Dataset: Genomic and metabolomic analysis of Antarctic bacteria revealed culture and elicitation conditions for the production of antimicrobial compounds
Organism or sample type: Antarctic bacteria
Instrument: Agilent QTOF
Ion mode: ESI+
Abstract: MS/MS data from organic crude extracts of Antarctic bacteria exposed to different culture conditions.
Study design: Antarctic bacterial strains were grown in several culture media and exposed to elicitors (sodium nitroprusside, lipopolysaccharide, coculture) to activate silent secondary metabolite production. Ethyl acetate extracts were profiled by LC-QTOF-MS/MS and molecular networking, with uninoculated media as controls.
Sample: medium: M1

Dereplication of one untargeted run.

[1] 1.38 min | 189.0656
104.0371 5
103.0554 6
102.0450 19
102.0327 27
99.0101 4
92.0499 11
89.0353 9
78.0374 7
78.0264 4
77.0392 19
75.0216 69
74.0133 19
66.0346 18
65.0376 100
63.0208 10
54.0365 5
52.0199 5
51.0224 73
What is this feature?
C10H9N2O2+; most likely C10H8N2O2 as [M+H]+. No structure assigned.
Structure candidates for C10H8N2O2 [M+H]+, most likely first: 6-hydroxy-2-phenylpyridazin-3-one, O=c1ccc(O)nn1-c1ccccc1 18%; 2-Acetyl-4(3H)-quinazolinone, CC(=O)c1nc2ccccc2c(=O)[nH]1 6%; none of these 76%
Annotated peaks: 51.0224 C4H3+ loss of C6H6N2O2; 65.0376 C5H5+ loss of C5H4N2O2; 66.0346 C4H4N+ loss of C6H5NO2; 77.0392 C6H5+ loss of C4H4N2O2; 89.0353 C2H5N2O2+ loss of C8H4; 92.0499 C6H6N+ loss of C4H3NO2; 102.0327 C7H4N+ loss of C3H5NO2; 103.0554 C8H7+ loss of C2H2N2O2

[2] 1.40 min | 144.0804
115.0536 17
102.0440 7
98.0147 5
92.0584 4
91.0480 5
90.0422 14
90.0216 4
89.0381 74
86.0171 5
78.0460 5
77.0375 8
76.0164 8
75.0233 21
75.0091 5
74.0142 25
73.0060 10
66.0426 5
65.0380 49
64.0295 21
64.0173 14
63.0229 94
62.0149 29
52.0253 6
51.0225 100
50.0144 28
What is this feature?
Formula C10H9N, ion [M+H]+. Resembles 2-Methylquinoline (Cc1ccc2ccccc2n1) but not peak for peak; possibly an isomer. Compound class: Organoheterocyclic compounds / Quinolines and derivatives.
Annotated peaks: 51.0225 C4H3+ loss of C6H7N; 63.0229 C5H3+ loss of C5H7N; 65.0380 C5H5+ loss of C5H5N; 77.0375 C6H5+ loss of C4H5N; 89.0381 C7H5+ loss of C3H5N; 115.0536 C9H7+ loss of CH3N

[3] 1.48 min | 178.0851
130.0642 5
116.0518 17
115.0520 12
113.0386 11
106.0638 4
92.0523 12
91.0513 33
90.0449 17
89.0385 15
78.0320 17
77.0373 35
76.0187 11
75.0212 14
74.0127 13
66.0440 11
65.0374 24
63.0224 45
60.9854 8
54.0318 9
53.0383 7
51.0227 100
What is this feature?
C10H12NO2+; most likely C10H11NO2 as [M+H]+. No structure assigned.
Annotated peaks: 51.0227 C4H3+ loss of C6H9NO2; 53.0383 C4H5+ loss of C6H7NO2; 63.0224 C5H3+ loss of C5H9NO2; 65.0374 C5H5+ loss of C5H7NO2; 77.0373 C6H5+ loss of C4H7NO2; 78.0320 C5H4N+ loss of C5H8O2; 89.0385 C7H5+ loss of C3H7NO2; 106.0638 C7H8N+ loss of C3H4O2; 113.0386 C9H5+ loss of CH7NO2; 130.0642 C9H8N+ loss of CH4O2

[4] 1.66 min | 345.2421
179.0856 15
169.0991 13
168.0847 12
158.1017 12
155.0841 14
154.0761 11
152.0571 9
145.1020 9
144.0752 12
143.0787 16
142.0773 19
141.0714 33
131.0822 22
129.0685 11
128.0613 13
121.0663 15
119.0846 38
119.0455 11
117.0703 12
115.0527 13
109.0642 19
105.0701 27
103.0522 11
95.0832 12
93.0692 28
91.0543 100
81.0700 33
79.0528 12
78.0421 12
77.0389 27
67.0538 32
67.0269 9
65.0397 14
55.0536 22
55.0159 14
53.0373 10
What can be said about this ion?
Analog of Corticosterone (CC12CCC(=O)C=C1CCC1C2C(O)CC2(C)C(C(=O)CO)CCC12); mass difference -1.9793, +CH2 -O. That gives C22H32O3 ([M+H]+). The link is tentative.
Annotated peaks: 53.0373 C4H5+; 55.0536 C4H7+; 65.0397 C5H5+; 67.0538 C5H7+; 77.0389 C6H5+; 79.0528 C6H7+; 81.0700 C6H9+; 91.0543 C7H7+; 93.0692 C7H9+; 105.0701 C8H9+; 109.0642 C7H9O+; 115.0527 C9H7+; 117.0703 C9H9+; 119.0846 C9H11+; 129.0685 C10H9+; 145.1020 C11H13+; 155.0841 C12H11+ loss of C10H22O3; 169.0991 C13H13+ loss of C9H20O3; 179.0856 C14H11+ loss of C8H22O3
